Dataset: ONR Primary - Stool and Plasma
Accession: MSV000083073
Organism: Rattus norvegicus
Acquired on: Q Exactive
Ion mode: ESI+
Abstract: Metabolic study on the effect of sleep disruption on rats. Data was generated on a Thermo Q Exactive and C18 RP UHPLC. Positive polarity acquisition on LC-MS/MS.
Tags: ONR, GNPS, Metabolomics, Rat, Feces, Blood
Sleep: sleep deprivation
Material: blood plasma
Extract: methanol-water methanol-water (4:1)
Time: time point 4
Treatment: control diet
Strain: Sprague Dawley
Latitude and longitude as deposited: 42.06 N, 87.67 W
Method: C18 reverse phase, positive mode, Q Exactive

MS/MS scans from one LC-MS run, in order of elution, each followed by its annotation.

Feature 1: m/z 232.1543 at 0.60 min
Large, >50%:
85.0290 [C4H5O2+ loss of C7H17NO2]
Medium, 15-50%:
173.0809 [C8H13O4+ loss of C3H9N] 232.1541 [C11H22NO4+ (precursor)]
Small, <15%:
56.0502 60.0816 [C3H10N+ loss of C8H12O4] 84.0812 86.0320 102.0553 144.1018 [C7H14NO2+ loss of C4H8O2] 186.1122
Annotation: C11H21NO4, seen as [M+H]+: CAR 4:0. Belongs to acylcarnitine.

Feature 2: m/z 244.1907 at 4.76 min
Large, >50%:
212.1647 [C12H22NO2+ loss of CH4O]
Medium, 15-50%:
149.1326 [C11H17+ loss of C2H9NO3] 166.1591 [C11H20N+ loss of C2H6O3] 167.1434 [C11H19O+ loss of C2H7NO2]
Small, <15%:
69.0707 [C5H9+ loss of C8H17NO3] 81.0706 [C6H9+ loss of C7H17NO3] 83.0862 [C6H11+ loss of C7H15NO3] 93.0705 [C7H9+ loss of C6H17NO3] 95.0859 [C7H11+ loss of C6H15NO3] 97.0652 [C6H9O+ loss of C7H17NO2] 107.0860 [C8H11+ loss of C5H15NO3] 109.1017 [C8H13+ loss of C5H13NO3] 111.0806 [C7H11O+ loss of C6H15NO2] 121.1015 [C9H13+ loss of C4H13NO3] 159.1171 [C12H15+ loss of CH11NO3] 184.1705 [C11H22NO+ loss of C2H4O2] 194.1549 [C12H20NO+ loss of CH6O2] 213.1677
Annotation: Likely formula C13H25NO3 ([M+H]+, ion C13H26NO3+). Class: Fatty Acyls.

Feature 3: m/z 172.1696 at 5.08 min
Large, >50%:
172.1697 [C10H22NO+ (precursor)]
Medium, 15-50%:
88.0763 [C4H10NO+ loss of C6H12]
Small, <15%:
57.0707 [C4H9+ loss of C6H13NO] 71.0862 [C5H11+ loss of C5H11NO] 74.0608 [C3H8NO+ loss of C7H14] 89.9404 90.9037 100.1124 [C6H14N+ loss of C4H8O] 102.0918 [C5H12NO+ loss of C5H10] 107.9507 122.0194 125.9613 130.9668 131.9303 132.0038 148.9774 149.9407 150.0143
Annotation: Likely formula C10H21NO ([M+H]+, ion C10H22NO+).
Structure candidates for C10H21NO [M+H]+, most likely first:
- 48% Decanamide, CCCCCCCCCC(N)=O
- 52% something else

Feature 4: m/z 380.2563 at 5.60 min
Large, >50%:
264.2686
Medium, 15-50%:
82.0658 [C5H8N+]
Small, <15%:
57.0708 [C4H9+] 79.0549 [C6H7+] 93.0703 [C7H9+] 95.0860 [C7H11+] 96.0815 [C6H10N+] 107.0860 [C8H11+] 121.1014 [C9H13+] 262.2535 265.2715 326.2374 342.7769 371.6516 378.1033
Annotation: C18H38NO5P, seen as [M+H]+: SPBP 18:1;O2. The places of the oxygens and of any double bond are not determined. Class: sphingoid base phosphate.

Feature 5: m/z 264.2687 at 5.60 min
Large, >50%:
264.2687 [C18H34N+ (precursor)]
Small, <15%:
57.0707 [C4H9+] 71.9210 79.0549 [C6H7+ loss of C12H27N] 82.0656 [C5H8N+ loss of C13H26] 93.0708 [C7H9+ loss of C11H25N] 135.0029 143.1804 [C10H23+ loss of C8H11N] 195.0418
Annotation: The ion is C18H34N+.
Structure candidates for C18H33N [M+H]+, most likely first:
- 11% 5-methyl-4-[(Z)-tridec-5-enyl]-3,4-dihydro-2H-pyrrole, CCCCCCCC=CCCCCC1CCN=C1C
- 8% 5-methyl-4-tridec-7-enyl-3,4-dihydro-2H-pyrrole, CCCCCC=CCCCCCCC1CCN=C1C
- 81% something else

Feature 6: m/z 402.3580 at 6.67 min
Large, >50%:
283.2632 [C18H35O2+ loss of C5H13NO2]
Medium, 15-50%:
402.3597 [C23H48NO4+ (precursor)]
Small, <15%:
109.9604 251.7648 284.2671
Annotation: The ion is C23H48NO4+.

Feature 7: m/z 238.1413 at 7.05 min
Large, >50%:
238.1415 [C11H21NNaO3+ (precursor)]
Medium, 15-50%:
69.0706 [C5H9+ loss of C6H12NNaO3] 83.0860 [C6H11+ loss of C5H10NNaO3] 97.1017 [C7H13+ loss of C4H8NNaO3] 135.1170 [C10H15+ loss of CH6NNaO3]
Small, <15%:
55.0551 [C4H7+ loss of C7H14NNaO3] 57.0707 [C4H9+ loss of C7H12NNaO3] 67.0549 [C5H7+ loss of C6H14NNaO3] 81.0705 [C6H9+ loss of C5H12NNaO3] 84.0898 93.0702 [C7H9+ loss of C4H12NNaO3] 95.0860 [C7H11+ loss of C4H10NNaO3] 107.0861 [C8H11+ loss of C3H10NNaO3] 109.1018 [C8H13+ loss of C3H8NNaO3] 111.1165 [C8H15+ loss of C3H6NNaO3] 149.1332 [C11H17+ loss of H4NNaO3] 192.1365 [C10H19NNaO+ loss of CH2O2] 219.2106
Annotation: The ion is C11H21NNaO3+. This ion alone may not settle the call.

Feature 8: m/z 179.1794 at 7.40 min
Large, >50%:
67.0550 [C5H7+ loss of C8H16] 81.0705 [C6H9+ loss of C7H14] 95.0861 [C7H11+ loss of C6H12]
Medium, 15-50%:
56.9656 109.1016 [C8H13+ loss of C5H10] 113.9639 123.1171 [C9H15+ loss of C4H8] 128.9512 131.9744 146.9617 155.9745 161.1327
Small, <15%:
55.0550 [C4H7+ loss of C9H16] 72.9379 97.9919 116.0022 116.9723 134.0128
Annotation: The ion is C13H23+.
